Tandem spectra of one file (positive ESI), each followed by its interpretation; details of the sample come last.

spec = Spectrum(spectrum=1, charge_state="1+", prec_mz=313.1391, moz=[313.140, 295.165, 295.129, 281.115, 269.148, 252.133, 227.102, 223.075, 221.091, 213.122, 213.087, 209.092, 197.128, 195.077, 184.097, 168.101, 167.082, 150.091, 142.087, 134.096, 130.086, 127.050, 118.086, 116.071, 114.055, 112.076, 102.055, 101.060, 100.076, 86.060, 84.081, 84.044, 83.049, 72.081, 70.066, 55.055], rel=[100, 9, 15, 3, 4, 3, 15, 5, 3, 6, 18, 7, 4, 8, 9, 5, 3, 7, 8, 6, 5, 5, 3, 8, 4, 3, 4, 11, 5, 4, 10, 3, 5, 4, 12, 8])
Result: Best ion formula, uncertain: C14H21N2O6+. Estimated probability 0.57. Observed at 29 s.
Fragment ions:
- 55.055 = C4H7+
- 70.066 = C4H8N+
- 72.081 = C4H10N+
- 83.049 = C5H7O+
- 84.044 = C4H6NO+
- 84.081 = C5H10N+
- 86.060 = C4H8NO+
- 100.076 = C5H10NO+
- 101.060 = C5H9O2+
- 102.055 = C4H8NO2+
- 112.076 = C6H10NO+
- 114.055 = C5H8NO2+
- 116.071 = C5H10NO2+
- 118.086 = C5H12NO2+
- 127.050 = C5H7N2O2+
- 130.086 = C6H12NO2+
- 134.096 = C9H12N+
- 142.087 = C7H12NO2+
- 150.091 = C9H12NO+
- 167.082 = C8H11N2O2+
- 168.101 = C9H14NO2+
- 184.097 = C9H14NO3+
- 195.077 = C9H11N2O3+
- 197.128 = C10H17N2O2+
- 209.092 = C10H13N2O3+
- 213.087 = C9H13N2O4+
- 227.102 = C10H15N2O4+ loss of C4H6O2
- 295.129 = C14H19N2O5+ loss of H2O
- 313.140 = C14H21N2O6+ (precursor)

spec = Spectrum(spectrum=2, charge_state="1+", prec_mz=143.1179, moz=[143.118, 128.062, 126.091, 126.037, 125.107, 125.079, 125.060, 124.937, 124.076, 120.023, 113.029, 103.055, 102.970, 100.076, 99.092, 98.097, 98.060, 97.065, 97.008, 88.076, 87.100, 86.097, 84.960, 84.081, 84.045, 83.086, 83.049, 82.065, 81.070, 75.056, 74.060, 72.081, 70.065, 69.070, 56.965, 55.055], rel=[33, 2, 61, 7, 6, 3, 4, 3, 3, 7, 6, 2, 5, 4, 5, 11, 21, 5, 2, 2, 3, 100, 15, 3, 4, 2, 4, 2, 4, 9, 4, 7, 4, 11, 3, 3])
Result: The ion is C7H15N2O+. Likely class: Carboxylic acids and derivatives. Estimated probability 1.00. Observed at 34 s.
Fragment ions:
- 69.070 = C5H9+ loss of C2H6N2O
- 72.081 = C4H10N+ loss of C3H5NO
- 74.060 = C3H8NO+ loss of C4H7N
- 75.056 = C2H7N2O+ loss of C5H8
- 86.097 = C5H12N+ loss of C2H3NO
- 97.065 = C6H9O+ loss of CH6N2
- 98.060 = C5H8NO+ loss of C2H7N
- 98.097 = C6H12N+ loss of CH3NO
- 99.092 = C5H11N2+ loss of C2H4O
- 125.107 = C7H13N2+ loss of H2O
- 126.091 = C7H12NO+ loss of NH3
- 143.118 = C7H15N2O+ (precursor)

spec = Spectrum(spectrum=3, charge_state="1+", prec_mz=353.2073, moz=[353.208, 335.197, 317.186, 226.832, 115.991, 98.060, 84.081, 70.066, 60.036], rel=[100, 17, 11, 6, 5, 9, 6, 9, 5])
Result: Best ion formula, uncertain: C18H29N2O5+. Estimated probability 0.86. Observed at 36 s.
Fragment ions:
- 70.066 = C4H8N+
- 84.081 = C5H10N+
- 98.060 = C5H8NO+
- 317.186 = C18H25N2O3+ loss of 2 H2O
- 335.197 = C18H27N2O4+ loss of H2O
- 353.208 = C18H29N2O5+ (precursor)

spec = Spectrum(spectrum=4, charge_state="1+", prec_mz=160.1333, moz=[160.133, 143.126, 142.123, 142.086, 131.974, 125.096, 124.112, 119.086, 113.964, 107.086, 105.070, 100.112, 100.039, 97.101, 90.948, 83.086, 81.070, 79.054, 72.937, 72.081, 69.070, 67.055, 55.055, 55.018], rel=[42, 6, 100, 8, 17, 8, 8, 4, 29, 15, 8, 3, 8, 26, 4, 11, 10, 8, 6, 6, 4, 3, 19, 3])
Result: The ion is C8H18NO2+. Likely class: Fatty Acyls. Estimated probability 1.00. Observed at 39 s.
Fragment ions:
- 55.055 = C4H7+
- 72.081 = C4H10N+ loss of C4H8O2
- 79.054 = C6H7+ loss of C2H11NO2
- 81.070 = C6H9+ loss of C2H9NO2
- 83.086 = C6H11+ loss of C2H7NO2
- 97.101 = C7H13+ loss of CH5NO2
- 107.086 = C8H11+ loss of 2 H2O + NH3
- 124.112 = C8H14N+ loss of 2 H2O
- 125.096 = C8H13O+ loss of H2O + NH3
- 142.123 = C8H16NO+ loss of H2O
- 160.133 = C8H18NO2+ (precursor)

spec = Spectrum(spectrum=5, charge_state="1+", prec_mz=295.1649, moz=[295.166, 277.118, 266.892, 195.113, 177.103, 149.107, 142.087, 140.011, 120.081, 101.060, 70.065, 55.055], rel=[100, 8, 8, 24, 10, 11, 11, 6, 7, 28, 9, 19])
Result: The ion is C15H23N2O4+. Estimated probability 0.95. Observed at 40 s.
Fragment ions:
- 55.055 = C4H7+
- 70.065 = C4H8N+
- 101.060 = C5H9O2+
- 120.081 = C8H10N+
- 140.011 = C6H4O4+•
- 142.087 = C7H12NO2+
- 149.107 = C9H13N2+
- 177.103 = C10H13N2O+
- 195.113 = C10H15N2O2+
- 295.166 = C15H23N2O4+ (precursor)

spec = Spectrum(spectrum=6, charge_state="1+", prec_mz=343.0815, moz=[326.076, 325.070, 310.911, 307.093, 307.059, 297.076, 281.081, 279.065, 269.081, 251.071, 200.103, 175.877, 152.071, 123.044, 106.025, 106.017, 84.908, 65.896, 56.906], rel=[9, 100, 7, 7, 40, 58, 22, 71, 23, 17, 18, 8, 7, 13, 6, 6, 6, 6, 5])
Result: The ion is C18H15O7+. Estimated probability 1.00. Observed at 43 s.
Fragment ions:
- 123.044 = C7H7O2+
- 251.071 = C16H11O3+ loss of C2H4O4
- 269.081 = C16H13O4+ loss of C2H2O3
- 279.065 = C17H11O4+ loss of CH2O2 + H2O
- 281.081 = C17H13O4+ loss of CH2O3
- 297.076 = C17H13O5+ loss of CH2O2
- 307.059 = C18H11O5+ loss of 2 H2O
- 325.070 = C18H13O6+ loss of H2O

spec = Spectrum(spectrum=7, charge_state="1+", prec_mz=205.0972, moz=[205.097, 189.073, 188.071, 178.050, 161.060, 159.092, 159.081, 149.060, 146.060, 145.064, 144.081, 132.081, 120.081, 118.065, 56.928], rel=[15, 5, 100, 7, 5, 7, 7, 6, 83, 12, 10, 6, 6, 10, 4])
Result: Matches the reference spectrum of Tryptophan. Formula C11H12N2O2, ion [M+H]+, structure NC(Cc1c[nH]c2ccccc12)C(=O)O. Alternative with the same formula: O=C(O)CNCc1c[nH]c2ccccc12. Belongs to Organoheterocyclic compounds > Indoles and derivatives. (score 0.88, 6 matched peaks). Observed at 48 s.
Fragment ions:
- 118.065 = C8H8N+ loss of C3H5NO2
- 132.081 = C9H10N+ loss of C2H3NO2
- 144.081 = C10H10N+ loss of CH3NO2
- 146.060 = C9H8NO+ loss of C2H5NO
- 159.092 = C10H11N2+ loss of CH2O2
- 188.071 = C11H10NO2+ loss of NH3
- 205.097 = C11H13N2O2+ (precursor)

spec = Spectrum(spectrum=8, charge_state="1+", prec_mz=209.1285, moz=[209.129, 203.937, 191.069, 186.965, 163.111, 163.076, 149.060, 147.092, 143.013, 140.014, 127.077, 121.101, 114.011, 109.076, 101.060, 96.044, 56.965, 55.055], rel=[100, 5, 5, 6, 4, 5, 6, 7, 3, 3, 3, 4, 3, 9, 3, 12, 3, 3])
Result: The ion is C11H17N2O2+. Estimated probability 0.91. Observed at 67 s.
Fragment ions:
- 55.055 = C4H7+
- 96.044 = C5H6NO+
- 101.060 = C5H9O2+
- 109.076 = C6H9N2+
- 121.101 = C9H13+ loss of C2H4N2O2
- 147.092 = C9H11N2+ loss of C2H6O2
- 149.060 = C9H9O2+ loss of C2H8N2
- 163.076 = C10H11O2+ loss of CH6N2
- 209.129 = C11H17N2O2+ (precursor)

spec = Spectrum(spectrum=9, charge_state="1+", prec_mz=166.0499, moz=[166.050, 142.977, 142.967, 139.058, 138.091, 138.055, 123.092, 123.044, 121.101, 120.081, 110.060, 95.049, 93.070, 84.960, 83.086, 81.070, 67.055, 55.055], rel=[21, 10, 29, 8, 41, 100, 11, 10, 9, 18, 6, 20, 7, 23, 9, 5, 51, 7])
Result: The ion is C8H8NO3+. Estimated probability 0.98. Observed at 69 s.
Fragment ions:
- 67.055 = C5H7+ loss of C3HNO3
- 95.049 = C6H7O+ loss of C2HNO2
- 110.060 = C6H8NO+ loss of C2O2
- 123.044 = C7H7O2+ loss of HNCO
- 138.055 = C7H8NO2+ loss of CO
- 166.050 = C8H8NO3+ (precursor)

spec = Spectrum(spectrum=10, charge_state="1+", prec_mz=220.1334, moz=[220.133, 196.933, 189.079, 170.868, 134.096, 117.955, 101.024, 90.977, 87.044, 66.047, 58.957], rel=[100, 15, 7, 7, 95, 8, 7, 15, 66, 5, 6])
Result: The ion is C13H18NO2+. Estimated probability 0.99. Observed at 79 s.
Fragment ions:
- 87.044 = C4H7O2+
- 134.096 = C9H12N+ loss of C4H6O2
- 220.133 = C13H18NO2+ (precursor)

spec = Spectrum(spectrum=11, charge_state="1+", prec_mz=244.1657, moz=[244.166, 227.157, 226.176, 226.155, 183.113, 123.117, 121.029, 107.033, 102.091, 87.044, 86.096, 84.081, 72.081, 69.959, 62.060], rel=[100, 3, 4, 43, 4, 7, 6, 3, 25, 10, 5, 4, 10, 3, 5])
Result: Best ion formula, uncertain: C11H22N3O3+. Estimated probability 0.77. Observed at 108 s.
Fragment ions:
- 62.060 = C2H8NO+
- 72.081 = C4H10N+
- 84.081 = C5H10N+
- 86.096 = C5H12N+
- 87.044 = C4H7O2+
- 102.091 = C5H12NO+
- 121.029 = C7H5O2+
- 123.117 = C9H15+
- 183.113 = C9H15N2O2+ loss of C2H7NO
- 226.155 = C11H20N3O2+ loss of H2O
- 244.166 = C11H22N3O3+ (precursor)

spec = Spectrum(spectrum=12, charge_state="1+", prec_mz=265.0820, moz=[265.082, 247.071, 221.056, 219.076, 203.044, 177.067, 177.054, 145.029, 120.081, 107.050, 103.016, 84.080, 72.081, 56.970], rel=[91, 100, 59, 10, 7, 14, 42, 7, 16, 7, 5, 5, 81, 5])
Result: Best ion formula, uncertain: C12H13N2O5+. Estimated probability 0.64. Observed at 112 s.
Fragment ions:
- 107.050 = C7H7O+
- 120.081 = C8H10N+
- 145.029 = C9H5O2+
- 177.067 = C9H9N2O2+ loss of C3H4O3
- 219.076 = C11H11N2O3+ loss of CH2O2
- 221.056 = C10H9N2O4+ loss of C2H4O
- 247.071 = C12H11N2O4+ loss of H2O
- 265.082 = C12H13N2O5+ (precursor)

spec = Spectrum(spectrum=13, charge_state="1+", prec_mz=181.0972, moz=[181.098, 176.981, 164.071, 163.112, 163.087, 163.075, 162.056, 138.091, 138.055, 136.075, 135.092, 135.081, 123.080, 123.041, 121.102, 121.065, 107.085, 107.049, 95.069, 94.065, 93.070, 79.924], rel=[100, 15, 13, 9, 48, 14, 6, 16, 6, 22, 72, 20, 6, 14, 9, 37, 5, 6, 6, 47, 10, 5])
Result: The ion is C9H13N2O2+. Likely class: Carboxylic acids and derivatives. Estimated probability 0.99. Observed at 124 s.
Fragment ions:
- 93.070 = C7H9+ loss of C2H4N2O2
- 94.065 = C6H8N+ loss of C3H5NO2
- 107.049 = C7H7O+ loss of C2H6N2O
- 107.085 = C8H11+ loss of CH2N2O2
- 121.065 = C8H9O+ loss of CH4N2O
- 123.080 = C8H11O+ loss of CH2N2O
- 135.092 = C8H11N2+ loss of CH2O2
- 136.075 = C8H10NO+ loss of CH3NO
- 138.055 = C7H8NO2+ loss of C2H5N
- 138.091 = C8H12NO+ loss of HNCO
- 163.087 = C9H11N2O+ loss of H2O
- 164.071 = C9H10NO2+ loss of NH3
- 181.098 = C9H13N2O2+ (precursor)

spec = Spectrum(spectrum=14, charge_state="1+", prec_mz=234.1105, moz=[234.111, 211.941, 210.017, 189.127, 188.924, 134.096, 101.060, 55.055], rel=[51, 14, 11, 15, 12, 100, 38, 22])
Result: The ion is C11H17NNaO3+. Another ion of the same compound would help confirm this. Estimated probability 0.95. Observed at 137 s.
Fragment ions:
- 55.055 = C4H7+
- 101.060 = C5H9O2+
- 134.096 = C9H12N+
- 234.111 = C11H17NNaO3+ (precursor)

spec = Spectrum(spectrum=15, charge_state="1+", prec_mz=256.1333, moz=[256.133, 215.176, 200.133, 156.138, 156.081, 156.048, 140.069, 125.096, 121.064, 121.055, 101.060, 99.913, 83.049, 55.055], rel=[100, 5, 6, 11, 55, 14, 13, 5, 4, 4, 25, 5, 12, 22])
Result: Ion C16H18NO2+, likely [M]+ of C16H18NO2; structure open. Likely class: Pyridines and derivatives. Estimated probability 0.91. Observed at 145 s.
Ranked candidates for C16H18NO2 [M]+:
- O=C(O)CCCC[n+]1ccc(-c2ccccc2)cc1 (in silico) (0.18)
- O=C(O)CCCC[n+]1cccc(-c2ccccc2)c1 (in silico) (0.03)
- other (0.79)
Fragment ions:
- 55.055 = C4H7+
- 83.049 = C5H7O+
- 101.060 = C5H9O2+
- 121.064 = C8H9O+
- 125.096 = C8H13O+
- 156.081 = C11H10N+
- 256.133 = C16H18NO2+ (precursor)

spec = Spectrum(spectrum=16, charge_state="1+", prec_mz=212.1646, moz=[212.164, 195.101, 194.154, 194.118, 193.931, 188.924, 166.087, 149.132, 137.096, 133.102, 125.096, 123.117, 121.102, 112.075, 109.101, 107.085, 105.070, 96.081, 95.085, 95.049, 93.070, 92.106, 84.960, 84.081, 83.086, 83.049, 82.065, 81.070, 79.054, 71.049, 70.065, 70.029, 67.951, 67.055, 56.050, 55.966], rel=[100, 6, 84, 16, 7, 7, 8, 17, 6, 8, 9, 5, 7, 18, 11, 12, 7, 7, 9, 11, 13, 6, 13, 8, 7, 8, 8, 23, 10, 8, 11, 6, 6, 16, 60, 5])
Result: The ion is C12H22NO2+. Estimated probability 1.00. Observed at 148 s.
Fragment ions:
- 56.050 = C3H6N+
- 67.055 = C5H7+
- 70.029 = C3H4NO+
- 70.065 = C4H8N+
- 71.049 = C4H7O+
- 79.054 = C6H7+
- 81.070 = C6H9+
- 82.065 = C5H8N+
- 83.049 = C5H7O+
- 83.086 = C6H11+
- 84.081 = C5H10N+
- 93.070 = C7H9+
- 95.049 = C6H7O+
- 95.085 = C7H11+
- 96.081 = C6H10N+
- 105.070 = C8H9+
- 107.085 = C8H11+
- 109.101 = C8H13+
- 112.075 = C6H10NO+
- 121.102 = C9H13+ loss of C3H9NO2
- 123.117 = C9H15+ loss of C3H7NO2
- 125.096 = C8H13O+ loss of C4H9NO
- 133.102 = C10H13+ loss of C2H9NO2
- 137.096 = C9H13O+ loss of C3H9NO
- 149.132 = C11H17+ loss of CH5NO2
- 194.154 = C12H20NO+ loss of H2O
- 212.164 = C12H22NO2+ (precursor)

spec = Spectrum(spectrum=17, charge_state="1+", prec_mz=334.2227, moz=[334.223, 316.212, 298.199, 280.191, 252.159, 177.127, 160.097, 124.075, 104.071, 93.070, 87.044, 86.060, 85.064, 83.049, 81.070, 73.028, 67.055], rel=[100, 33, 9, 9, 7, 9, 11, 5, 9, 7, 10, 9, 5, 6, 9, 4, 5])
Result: Best ion formula, uncertain: C16H32NO6+. Estimated probability 0.79. Observed at 150 s.
Fragment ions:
- 67.055 = C5H7+
- 73.028 = C3H5O2+
- 81.070 = C6H9+
- 83.049 = C5H7O+
- 85.064 = C5H9O+
- 86.060 = C4H8NO+
- 87.044 = C4H7O2+
- 93.070 = C7H9+
- 104.071 = C4H10NO2+
- 124.075 = C7H10NO+
- 160.097 = C7H14NO3+
- 177.127 = C12H17O+
- 252.159 = C14H22NO3+ loss of C2H10O3
- 280.191 = C16H26NO3+ loss of 3 H2O
- 316.212 = C16H30NO5+ loss of H2O
- 334.223 = C16H32NO6+ (precursor)

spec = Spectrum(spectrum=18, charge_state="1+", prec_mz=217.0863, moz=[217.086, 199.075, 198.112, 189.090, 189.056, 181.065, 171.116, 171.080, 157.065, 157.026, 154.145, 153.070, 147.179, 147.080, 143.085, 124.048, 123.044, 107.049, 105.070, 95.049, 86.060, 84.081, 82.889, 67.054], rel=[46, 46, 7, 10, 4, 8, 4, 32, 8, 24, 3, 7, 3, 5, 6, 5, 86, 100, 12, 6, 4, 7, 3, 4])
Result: Best ion formula, uncertain: C13H13O3+. Estimated probability 0.66. Observed at 150 s.
Fragment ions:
- 67.054 = C5H7+
- 95.049 = C6H7O+
- 105.070 = C8H9+
- 107.049 = C7H7O+
- 123.044 = C7H7O2+ loss of C6H6O
- 143.085 = C11H11+ loss of C2H2O3
- 147.080 = C10H11O+ loss of C3H2O2
- 153.070 = C12H9+ loss of CH2O2 + H2O
- 157.065 = C11H9O+ loss of C2H4O2
- 171.080 = C12H11O+ loss of CH2O2
- 181.065 = C13H9O+ loss of 2 H2O
- 189.090 = C12H13O2+ loss of CO
- 199.075 = C13H11O2+ loss of H2O
- 217.086 = C13H13O3+ (precursor)

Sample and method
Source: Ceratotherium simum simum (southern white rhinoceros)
Mass spectrometer: Q Exactive
Sex: female
Latitude and longitude as deposited: 32.88 N, 117.23 W
Health: healthy
Setting: zoo
Material: feces
Extract: methanol-water (1:1)
Method: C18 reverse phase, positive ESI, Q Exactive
Title: SD Zoo - Rhino fecal samples 2019
Repository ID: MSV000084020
